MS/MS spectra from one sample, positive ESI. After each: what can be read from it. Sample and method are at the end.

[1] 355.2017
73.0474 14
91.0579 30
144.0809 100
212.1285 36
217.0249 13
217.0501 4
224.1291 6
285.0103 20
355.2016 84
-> The ion is C21H27N2O3+. Class: Corynanthean-type alkaloids. Retention 5.1 min.
Peak assignments: 144.0809 C10H10N+; 212.1285 C11H18NO3+; 224.1291 C12H18NO3+; 355.2016 precursor

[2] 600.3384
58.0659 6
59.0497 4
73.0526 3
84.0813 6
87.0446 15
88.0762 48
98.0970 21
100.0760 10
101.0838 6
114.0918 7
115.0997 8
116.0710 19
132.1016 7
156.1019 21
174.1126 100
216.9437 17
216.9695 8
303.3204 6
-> The ion is C30H50NO11+. Class: Organooxygen compounds. Retention 5.1 min.
Peak assignments: 58.0659 C3H8N+; 84.0813 C5H10N+; 87.0446 C4H7O2+; 88.0762 C4H10NO+; 98.0970 C6H12N+; 100.0760 C5H10NO+; 114.0918 C6H12NO+; 116.0710 C5H10NO2+; 132.1016 C6H14NO2+; 156.1019 C8H14NO2+; 174.1126 C8H16NO3+

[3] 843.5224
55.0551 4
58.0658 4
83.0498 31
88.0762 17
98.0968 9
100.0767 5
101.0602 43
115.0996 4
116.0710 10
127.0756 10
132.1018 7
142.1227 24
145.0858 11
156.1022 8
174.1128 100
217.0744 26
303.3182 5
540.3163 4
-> [M+H]+, C43H74N2O14, COC1C(O)CC(=O)OC(C)CC=CC=CC(OC2CCC(N(C)C)C(C)O2)C(C)CC(CC=O)C1OC1OC(C)C(OC2CC(C)(O)C(O)C(C)O2)C(N(C)C)C1O, Spiramycin [level 2]. (Organic oxygen compounds > Organooxygen compounds). Retention 5.1 min.
Peak assignments: 83.0498 C5H7O+; 88.0762 C4H10NO+; 98.0968 C6H12N+; 100.0767 C5H10NO+; 101.0602 C5H9O2+; 116.0710 C5H10NO2+; 127.0756 C7H11O2+; 132.1018 C6H14NO2+; 142.1227 C8H16NO+ (*C1CCC(N(C)C)C(C)O1); 145.0858 C7H13O3+ (*C1CC(C)(O)C(O)C(C)O1); 156.1022 C8H14NO2+; 174.1128 C8H16NO3+; 540.3163 C28H46NO9+

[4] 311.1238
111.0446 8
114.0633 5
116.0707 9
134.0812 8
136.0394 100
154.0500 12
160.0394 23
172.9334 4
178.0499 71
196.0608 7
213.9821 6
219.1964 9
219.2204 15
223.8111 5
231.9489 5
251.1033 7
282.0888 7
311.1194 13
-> Likely formula C14H18N2O6 ([M+H]+, ion C14H19N2O6+). Retention 5.2 min.
Peak assignments: 111.0446 C6H7O2+; 116.0707 C5H10NO2+; 134.0812 C5H12NO3+; 136.0394 C7H6NO2+; 154.0500 C7H8NO3+; 160.0394 C9H6NO2+; 178.0499 C9H8NO3+; 196.0608 C9H10NO4+; 251.1033 C12H15N2O4+
Structure candidates for C14H18N2O6 [M+H]+, most likely first: COC(=O)C(NC(=O)c1cccc(NC(C)=O)c1O)C(C)O (in silico): 0.14; something else: 0.86

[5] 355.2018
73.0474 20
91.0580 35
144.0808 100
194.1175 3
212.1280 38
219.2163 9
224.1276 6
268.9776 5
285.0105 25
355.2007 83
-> The ion is C21H27N2O3+. Class: Corynanthean-type alkaloids. Retention 5.2 min.
Peak assignments: 144.0808 C10H10N+; 212.1280 C11H18NO3+; 224.1276 C12H18NO3+; 355.2007 precursor

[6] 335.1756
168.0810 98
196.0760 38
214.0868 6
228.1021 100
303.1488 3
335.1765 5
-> Likely formula C21H22N2O2 ([M+H]+, ion C21H23N2O2+). Retention 5.3 min.
Peak assignments: 168.0810 C12H10N+; 196.0760 C13H10NO+; 214.0868 C13H12NO2+; 228.1021 C14H14NO2+; 335.1765 precursor
Structure candidates, most likely first: C=C(C(=O)OC)c1[nH]c2ccccc2c1CC[n+]1cccc(CC)c1 as [M]+: 0.06; Lochnericine, CCC12CC(C(=O)OC)=C3Nc4ccccc4C34CCN(CC3OC31)C42 as [M+H-H2O]+: 0.05; C=CC12C=CCN3CCC4(C(=C(C(=O)OC)C1)Nc1ccccc14)C32 as [M+H]+: 0.04; something else: 0.85

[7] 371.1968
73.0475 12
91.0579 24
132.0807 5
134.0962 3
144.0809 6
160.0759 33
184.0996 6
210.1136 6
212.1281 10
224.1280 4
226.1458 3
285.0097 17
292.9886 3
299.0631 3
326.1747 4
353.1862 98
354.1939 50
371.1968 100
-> Likely formula C21H26N2O4 ([M+H]+, ion C21H27N2O4+). Class: Yohimbine alkaloids. Retention 5.3 min.
Peak assignments: 132.0807 C9H10N+; 144.0809 C10H10N+; 160.0759 C10H10NO+; 210.1136 C11H16NO3+; 212.1281 C11H18NO3+; 326.1747 C20H24NO3+; 353.1862 C21H25N2O3+; 354.1939 C21H26N2O3+•; 371.1968 precursor
Structure candidates for C21H26N2O4 [M+H]+, most likely first: COC(=O)C1C(O)CCC2CN3CCC4(O)C(=Nc5ccccc54)C3CC21: 0.27; COC(=O)C1C(O)CCC2CN3CCc4c(n(O)c5ccccc45)C3CC21: 0.09; Yohimbine beta-N-oxide, COC(=O)C1C(O)CCC2C[N+]3([O-])CCc4c([nH]c5ccccc45)C3CC21: 0.04; something else: 0.60

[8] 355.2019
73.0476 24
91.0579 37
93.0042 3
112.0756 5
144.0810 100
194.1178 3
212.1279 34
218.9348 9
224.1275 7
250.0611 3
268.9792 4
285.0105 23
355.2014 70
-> The ion is C21H27N2O3+. Class: Corynanthean-type alkaloids. Retention 5.3 min.
Peak assignments: 112.0756 C6H10NO+; 144.0810 C10H10N+; 212.1279 C11H18NO3+; 224.1275 C12H18NO3+; 355.2014 precursor

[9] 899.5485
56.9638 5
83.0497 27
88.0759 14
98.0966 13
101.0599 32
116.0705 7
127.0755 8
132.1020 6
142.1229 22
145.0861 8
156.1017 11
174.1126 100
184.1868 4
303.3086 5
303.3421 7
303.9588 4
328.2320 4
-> The ion is C46H79N2O15+. Class: Organooxygen compounds. Retention 5.4 min.
Peak assignments: 83.0497 C5H7O+; 88.0759 C4H10NO+; 98.0966 C6H12N+; 101.0599 C5H9O2+; 116.0705 C5H10NO2+; 127.0755 C7H11O2+; 132.1020 C6H14NO2+; 142.1229 C8H16NO+; 145.0861 C7H13O3+; 156.1017 C8H14NO2+; 174.1126 C8H16NO3+

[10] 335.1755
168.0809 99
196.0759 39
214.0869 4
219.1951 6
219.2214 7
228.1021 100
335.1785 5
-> Likely formula C21H22N2O2 ([M+H]+, ion C21H23N2O2+). Retention 5.4 min.
Peak assignments: 168.0809 C12H10N+; 196.0759 C13H10NO+; 228.1021 C14H14NO2+; 335.1785 precursor
Structure candidates, most likely first: C=C(C(=O)OC)c1[nH]c2ccccc2c1CC[n+]1cccc(CC)c1 as [M]+: 0.06; Lochnericine, CCC12CC(C(=O)OC)=C3Nc4ccccc4C34CCN(CC3OC31)C42 as [M+H-H2O]+: 0.05; C=CC12C=CCN3CCC4(C(=C(C(=O)OC)C1)Nc1ccccc14)C32 as [M+H]+: 0.04; something else: 0.85

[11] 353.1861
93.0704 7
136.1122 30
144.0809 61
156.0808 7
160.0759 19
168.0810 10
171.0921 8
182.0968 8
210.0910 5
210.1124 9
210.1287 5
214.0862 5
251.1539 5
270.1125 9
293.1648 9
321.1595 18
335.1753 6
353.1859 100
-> Likely formula C21H24N2O3 ([M+H]+, ion C21H25N2O3+). Retention 5.5 min.
Peak assignments: 93.0704 C7H9+; 136.1122 C9H14N+; 144.0809 C10H10N+; 156.0808 C11H10N+; 160.0759 C10H10NO+; 168.0810 C12H10N+; 171.0921 C11H11N2+; 182.0968 C13H12N+; 210.0910 C14H12NO+; 210.1124 C11H16NO3+; 210.1287 C15H16N+; 214.0862 C13H12NO2+; 251.1539 C17H19N2+; 270.1125 C16H16NO3+; 293.1648 C19H21N2O+; 321.1595 C20H21N2O2+; 335.1753 C21H23N2O2+; 353.1859 precursor
Structure candidates for C21H24N2O3 [M+H]+, most likely first: 1,2-didehydro-3-hydroxy-2,3-dihydrotabersonine, CCC12C=CCN3CCC4(C(=Nc5ccccc54)C(O)(C(=O)OC)C1)C32: 0.38; CCC1=CC2CN3CCC4(O)C(=Nc5ccccc54)C(C(=O)OC)(C2)C13: 0.05; CCC12C=CCN3CCc4c([nH]c5ccccc45)C(C(=O)OC)(C1)OC32: 0.04; something else: 0.53

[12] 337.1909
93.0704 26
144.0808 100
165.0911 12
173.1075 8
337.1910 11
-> Catharanthine, C21H24N2O2, [M+H]+, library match (level 2). SMILES c1cccc2c3c([nH]c12)C1(C(=O)OC)CC2C=C(CC)C1N(CC3)C2. Belongs to Alkaloids and derivatives > Ibogan-type alkaloids. Retention 5.5 min.
Peak assignments: 93.0704 C7H9+; 144.0808 C10H10N+; 165.0911 C10H13O2+; 173.1075 C11H13N2+; 337.1910 precursor

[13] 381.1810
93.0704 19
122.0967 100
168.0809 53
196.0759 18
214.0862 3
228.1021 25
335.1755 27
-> Likely formula C22H24N2O4 ([M+H]+, ion C22H25N2O4+). Retention 5.5 min.
Peak assignments: 93.0704 C7H9+; 122.0967 C8H12N+; 168.0809 C12H10N+; 196.0759 C13H10NO+; 228.1021 C14H14NO2+; 335.1755 C21H23N2O2+

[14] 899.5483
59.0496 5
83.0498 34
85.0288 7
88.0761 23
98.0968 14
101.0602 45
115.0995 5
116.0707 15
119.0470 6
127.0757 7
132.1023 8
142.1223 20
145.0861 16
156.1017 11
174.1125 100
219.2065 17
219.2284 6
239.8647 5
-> The ion is C46H79N2O15+. Class: Organooxygen compounds. Retention 5.5 min.
Peak assignments: 59.0496 C3H7O+; 83.0498 C5H7O+; 85.0288 C4H5O2+; 88.0761 C4H10NO+; 98.0968 C6H12N+; 101.0602 C5H9O2+; 116.0707 C5H10NO2+; 127.0757 C7H11O2+; 132.1023 C6H14NO2+; 142.1223 C8H16NO+; 145.0861 C7H13O3+; 156.1017 C8H14NO2+; 174.1125 C8H16NO3+; 219.2065 C11H27N2O2+

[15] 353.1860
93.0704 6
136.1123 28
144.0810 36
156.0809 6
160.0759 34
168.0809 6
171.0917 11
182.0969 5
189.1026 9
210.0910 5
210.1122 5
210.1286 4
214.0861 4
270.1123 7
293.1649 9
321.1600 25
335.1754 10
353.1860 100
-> Likely formula C21H24N2O3 ([M+H]+, ion C21H25N2O3+). Retention 5.5 min.
Peak assignments: 93.0704 C7H9+; 136.1123 C9H14N+; 144.0810 C10H10N+; 156.0809 C11H10N+; 160.0759 C10H10NO+; 168.0809 C12H10N+; 171.0917 C11H11N2+; 182.0969 C13H12N+; 189.1026 C11H13N2O+; 210.0910 C14H12NO+; 210.1122 C11H16NO3+; 210.1286 C15H16N+; 214.0861 C13H12NO2+; 270.1123 C16H16NO3+; 293.1649 C19H21N2O+; 321.1600 C20H21N2O2+; 335.1754 C21H23N2O2+; 353.1860 precursor
Structure candidates for C21H24N2O3 [M+H]+, most likely first: 1,2-didehydro-3-hydroxy-2,3-dihydrotabersonine, CCC12C=CCN3CCC4(C(=Nc5ccccc54)C(O)(C(=O)OC)C1)C32: 0.38; CCC1=CC2CN3CCC4(O)C(=Nc5ccccc54)C(C(=O)OC)(C2)C13: 0.05; CCC12C=CCN3CCc4c([nH]c5ccccc45)C(C(=O)OC)(C1)OC32: 0.04; something else: 0.53

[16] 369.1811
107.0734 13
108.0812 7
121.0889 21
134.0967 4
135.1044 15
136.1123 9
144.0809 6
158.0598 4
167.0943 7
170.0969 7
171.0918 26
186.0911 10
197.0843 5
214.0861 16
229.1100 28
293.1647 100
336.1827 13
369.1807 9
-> Likely formula C21H24N2O4 ([M+H]+, ion C21H25N2O4+). Retention 5.6 min.
Peak assignments: 107.0734 C7H9N+•; 108.0812 C7H10N+; 121.0889 C8H11N+•; 134.0967 C9H12N+; 135.1044 C9H13N+•; 136.1123 C9H14N+; 144.0809 C10H10N+; 170.0969 C12H12N+; 171.0918 C11H11N2+; 186.0911 C12H12NO+; 214.0861 C13H12NO2+; 229.1100 C14H15NO2+•; 293.1647 C19H21N2O+; 369.1807 precursor

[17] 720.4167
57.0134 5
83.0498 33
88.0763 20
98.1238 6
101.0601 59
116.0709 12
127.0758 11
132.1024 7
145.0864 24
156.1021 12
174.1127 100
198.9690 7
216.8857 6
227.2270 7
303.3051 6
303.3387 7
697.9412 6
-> Likely formula C35H61NO14 ([M+H]+, ion C35H62NO14+). Retention 5.6 min.
Peak assignments: 83.0498 C5H7O+; 88.0763 C4H10NO+; 101.0601 C5H9O2+; 116.0709 C5H10NO2+; 127.0758 C7H11O2+; 132.1024 C6H14NO2+; 145.0864 C7H13O3+; 156.1021 C8H14NO2+; 174.1127 C8H16NO3+; 303.3051 C22H39+

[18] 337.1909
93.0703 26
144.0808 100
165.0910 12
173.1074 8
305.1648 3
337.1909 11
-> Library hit: Catharanthine; C21H24N2O2; [M+H]+; CCC1=CC2CN3CCc4c([nH]c5ccccc45)C(C(=O)OC)(C2)C13. Compound class: Alkaloids and derivatives / Ibogan-type alkaloids. Retention 5.7 min.
Peak assignments: 93.0703 C7H9+; 144.0808 C10H10N+; 165.0910 C10H13O2+; 173.1074 C11H13N2+; 305.1648 C20H21N2O+; 337.1909 precursor

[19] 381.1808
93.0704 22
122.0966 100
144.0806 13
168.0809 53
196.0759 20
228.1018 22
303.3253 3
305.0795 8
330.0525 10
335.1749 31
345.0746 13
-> Likely formula C22H24N2O4 ([M+H]+, ion C22H25N2O4+). Retention 5.7 min.
Peak assignments: 93.0704 C7H9+; 122.0966 C8H12N+; 144.0806 C10H10N+; 168.0809 C12H10N+; 196.0759 C13H10NO+; 228.1018 C14H14NO2+; 335.1749 C21H23N2O2+

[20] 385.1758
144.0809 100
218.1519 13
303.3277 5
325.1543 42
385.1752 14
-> Likely formula C21H24N2O5 ([M+H]+, ion C21H25N2O5+). Retention 5.7 min.
Peak assignments: 144.0809 C10H10N+; 325.1543 C19H21N2O3+; 385.1752 precursor

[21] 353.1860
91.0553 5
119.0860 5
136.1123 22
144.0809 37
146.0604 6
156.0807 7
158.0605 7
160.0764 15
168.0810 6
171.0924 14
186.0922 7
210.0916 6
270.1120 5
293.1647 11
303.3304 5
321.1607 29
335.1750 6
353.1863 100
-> Likely formula C21H24N2O3 ([M+H]+, ion C21H25N2O3+). Retention 5.7 min.
Peak assignments: 91.0553 C7H7+; 119.0860 C9H11+; 136.1123 C9H14N+; 144.0809 C10H10N+; 146.0604 C9H8NO+; 156.0807 C11H10N+; 158.0605 C10H8NO+; 160.0764 C10H10NO+; 168.0810 C12H10N+; 171.0924 C11H11N2+; 186.0922 C12H12NO+; 210.0916 C14H12NO+; 270.1120 C16H16NO3+; 293.1647 C19H21N2O+; 321.1607 C20H21N2O2+; 335.1750 C21H23N2O2+; 353.1863 precursor
Structure candidates for C21H24N2O3 [M+H]+, most likely first: CCC1=CC2CN3CCC4(O)C(=Nc5ccccc54)C(C(=O)OC)(C2)C13: 0.16; 16-hydroxytabersonine, CCC12C=CCN3CCC4(C(=C(C(=O)OC)C1)Nc1cc(O)ccc14)C32: 0.15; 1,2-didehydro-3-hydroxy-2,3-dihydrotabersonine, CCC12C=CCN3CCC4(C(=Nc5ccccc54)C(O)(C(=O)OC)C1)C32: 0.13; something else: 0.56

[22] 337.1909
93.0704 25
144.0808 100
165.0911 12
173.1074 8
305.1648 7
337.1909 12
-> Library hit: Catharanthine; C21H24N2O2; [M+H]+; CCC1=CC2CN3CCc4c([nH]c5ccccc45)C(C(=O)OC)(C2)C13. Regioisomers cannot be ruled out by MS2. Class: Alkaloids and derivatives > Ibogan-type alkaloids. Retention 5.7 min.
Peak assignments: 93.0704 C7H9+; 144.0808 C10H10N+; 165.0911 C10H13O2+; 173.1074 C11H13N2+; 305.1648 C20H21N2O+; 337.1909 precursor

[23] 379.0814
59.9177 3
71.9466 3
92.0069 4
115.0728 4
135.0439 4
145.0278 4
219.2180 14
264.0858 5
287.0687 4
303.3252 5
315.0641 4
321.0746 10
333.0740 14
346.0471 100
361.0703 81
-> Likely formula C21H14O7 ([M+H]+, ion C21H15O7+). Retention 5.8 min.
Peak assignments: 135.0439 C8H7O2+; 145.0278 C9H5O2+; 361.0703 C21H13O6+
Structure candidates for C21H14O7 [M+H]+, most likely first: COc1cccc2c(O)c3c(c(O)c12)C(=O)c1ccc(C(=O)CO)cc1C3=O (in silico): 0.08; Metamycin C, CC(C)c1c(O)c2cc(O)c3c(=O)c4c(O)cccc4c(=O)c3c2c(=O)c1=O: 0.04; something else: 0.88

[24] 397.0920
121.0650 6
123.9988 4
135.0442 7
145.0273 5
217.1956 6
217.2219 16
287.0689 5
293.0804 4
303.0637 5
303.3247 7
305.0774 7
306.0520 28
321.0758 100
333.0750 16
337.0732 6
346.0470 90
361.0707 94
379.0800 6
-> The ion is C21H17O8+. Class: Naphthacenes. Retention 5.8 min.
Peak assignments: 121.0650 C8H9O+; 135.0442 C8H7O2+; 293.0804 C18H13O4+; 306.0520 C18H10O5+•; 321.0758 C19H13O5+; 361.0707 C21H13O6+
Structure candidates, most likely first: Adriamycinone, COc1cccc2c1C(=O)c1c(O)c3c(c(O)c1C2=O)CC(O)(C(=O)CO)CC3O as [M+H-H2O]+: 0.24; COc1cccc2c1C(=O)c1c(O)c3c(c(O)c1C2=O)C=C(C(=O)CO)CC3O as [M+H]+: 0.20; COc1cccc2c1C(=O)c1c(cc3c(c1O)C(O)=CC(O)(C(=O)CO)C3)C2=O as [M+H]+: 0.05; COc1cccc2c1C(=O)c1c(O)c3c(c(O)c1C2=O)CC1(CC3O)OCC1=O as [M+H]+: 0.04; COc1cccc2c1C(=O)c1c(O)c3c(c(O)c1C2=O)CC(O)(C(=O)CO)C=C3 as [M+H]+ (in silico): 0.03; something else: 0.44

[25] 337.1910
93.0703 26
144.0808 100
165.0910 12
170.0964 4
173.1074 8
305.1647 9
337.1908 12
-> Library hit: Catharanthine; C21H24N2O2; [M+H]+; CCC1=CC2CN3CCc4c([nH]c5ccccc45)C(C(=O)OC)(C2)C13. Belongs to Alkaloids and derivatives / Ibogan-type alkaloids. Retention 5.8 min.
Peak assignments: 93.0703 C7H9+; 144.0808 C10H10N+; 165.0910 C10H13O2+; 173.1074 C11H13N2+; 305.1647 C20H21N2O+; 337.1908 precursor

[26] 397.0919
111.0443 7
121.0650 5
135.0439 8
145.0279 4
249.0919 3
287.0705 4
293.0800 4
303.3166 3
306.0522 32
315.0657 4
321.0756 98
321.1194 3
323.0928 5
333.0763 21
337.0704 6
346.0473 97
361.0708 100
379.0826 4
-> The ion is C21H17O8+. Class: Naphthacenes. Retention 5.9 min.
Peak assignments: 111.0443 C6H7O2+; 121.0650 C8H9O+; 135.0439 C8H7O2+; 145.0279 C9H5O2+; 287.0705 C19H11O3+; 306.0522 C18H10O5+•; 321.0756 C19H13O5+; 333.0763 C20H13O5+; 337.0704 C19H13O6+; 361.0708 C21H13O6+
Structure candidates, most likely first: Adriamycinone, COc1cccc2c1C(=O)c1c(O)c3c(c(O)c1C2=O)CC(O)(C(=O)CO)CC3O as [M+H-H2O]+: 0.24; COc1cccc2c1C(=O)c1c(O)c3c(c(O)c1C2=O)C=C(C(=O)CO)CC3O as [M+H]+: 0.20; COc1cccc2c1C(=O)c1c(cc3c(c1O)C(O)=CC(O)(C(=O)CO)C3)C2=O as [M+H]+: 0.05; COc1cccc2c1C(=O)c1c(O)c3c(c(O)c1C2=O)CC1(CC3O)OCC1=O as [M+H]+: 0.04; COc1cccc2c1C(=O)c1c(O)c3c(c(O)c1C2=O)CC(O)(C(=O)CO)C=C3 as [M+H]+ (in silico): 0.03; something else: 0.44

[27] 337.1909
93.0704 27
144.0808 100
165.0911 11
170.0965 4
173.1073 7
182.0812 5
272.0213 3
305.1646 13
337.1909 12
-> [M+H]+, C21H24N2O2, CCC1=CC2CN3CCc4c([nH]c5ccccc45)C(C(=O)OC)(C2)C13, Catharanthine [level 2]. Class: Alkaloids and derivatives / Ibogan-type alkaloids. Retention 5.9 min.
Peak assignments: 93.0704 C7H9+; 144.0808 C10H10N+; 165.0911 C10H13O2+; 173.1073 C11H13N2+; 305.1646 C20H21N2O+; 337.1909 precursor

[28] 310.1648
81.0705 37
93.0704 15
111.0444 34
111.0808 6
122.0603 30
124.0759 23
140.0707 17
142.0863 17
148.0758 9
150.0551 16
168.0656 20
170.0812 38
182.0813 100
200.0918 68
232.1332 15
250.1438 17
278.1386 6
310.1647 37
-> The ion is C16H24NO5+. Class: Carboxylic acids and derivatives. Retention 6.0 min.
Peak assignments: 81.0705 C6H9+; 93.0704 C7H9+; 111.0444 C6H7O2+; 111.0808 C7H11O+; 122.0603 C7H8NO+; 124.0759 C7H10NO+; 140.0707 C7H10NO2+; 142.0863 C7H12NO2+; 148.0758 C9H10NO+; 150.0551 C8H8NO2+; 168.0656 C8H10NO3+; 170.0812 C8H12NO3+; 182.0813 C9H12NO3+; 200.0918 C9H14NO4+; 232.1332 C14H18NO2+; 250.1438 C14H20NO3+; 278.1386 C15H20NO4+; 310.1647 precursor

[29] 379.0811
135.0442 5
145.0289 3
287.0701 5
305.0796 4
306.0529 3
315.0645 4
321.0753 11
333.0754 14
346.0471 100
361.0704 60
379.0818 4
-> The ion is C21H15O7+. Retention 6.0 min.
Peak assignments: 135.0442 C8H7O2+; 287.0701 C19H11O3+; 321.0753 C19H13O5+; 333.0754 C20H13O5+; 361.0704 C21H13O6+; 379.0818 precursor

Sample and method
Mass spectrometer: Q Exactive HF
Preparation in this study: Mixture of known natural product standards analysed on a Q Exactive HF with DDA MS/MS or all-ion fragmentation.
Method: data dependent acquisition MS/MS (DDA), Q Exactive HF
Run type: standard
Material: mixture of known natural products
Title: DDA MS/MS and AIF of a mixture of known Natural Products.
Tags: DDA, AIF, Natural Products
